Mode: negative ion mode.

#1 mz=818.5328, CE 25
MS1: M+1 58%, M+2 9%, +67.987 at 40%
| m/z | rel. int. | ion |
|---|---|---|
| 255.2332 | 44 | C16H31O2- |
| 259.2432 | 53 | C19H31- |
| 267.2338 | 47 | C17H31O2- |
| 281.2481 | 167 | C18H33O2- |
| 282.2524 | 60 |  |
| 283.2616 | 44 |  |
| 303.2331 | 999 | C20H31O2- |
| 446.3040 | 42 |  |
| 464.3159 | 143 |  |
| 750.5432 | 422 |  |
| 758.5804 | 143 |  |
[M-H+HCOONa]- of PE O-38:5, C43H78NO7P. Another ion of the same compound would help confirm this. Retention time: 629 s.

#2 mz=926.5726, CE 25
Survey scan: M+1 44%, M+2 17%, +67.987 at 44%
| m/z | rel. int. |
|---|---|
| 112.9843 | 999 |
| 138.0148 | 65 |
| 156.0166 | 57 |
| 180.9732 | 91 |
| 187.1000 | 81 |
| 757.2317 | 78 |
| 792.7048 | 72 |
Unassigned. Retention time: 630 s.

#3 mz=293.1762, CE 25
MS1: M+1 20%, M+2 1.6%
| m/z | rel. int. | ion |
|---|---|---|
| 193.1594 | 67 | C13H21O- |
| 220.1469 | 176 | C14H20O2-• |
| 221.1543 | 792 | C14H21O2- (loss of C3H4O2) |
| 236.1053 | 999 | C13H16O4-• |
| 249.1853 | 51 | C16H25O2- (loss of CO2) |
| 293.1771 | 195 | C17H25O4- precursor |
Ion formula C17H25O4-; adduct and structure open. Retention time: 631 s.

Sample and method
Acquired on: Thermo Q Exactive Orbitrap
Preparation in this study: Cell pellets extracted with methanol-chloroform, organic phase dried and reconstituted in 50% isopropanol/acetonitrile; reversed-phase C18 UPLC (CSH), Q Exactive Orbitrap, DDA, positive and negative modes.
Study design: Targeted lipidomics of RCC4 clear cell renal carcinoma cells comparing STBD1 knockdown with control shRNA cells. The study asks how STBD1 affects lipid composition and lipid droplet metabolism. Runs were acquired in positive and negative ion mode, with pooled QC runs.
Sample: method: negative ion mode; run type: pooled QC; material: Renal cancer cells (RCC4); chromatography: Reversed phase; ACQUITY UPLC CSH C18 (150 x 2.1mm,1.7um)
Project: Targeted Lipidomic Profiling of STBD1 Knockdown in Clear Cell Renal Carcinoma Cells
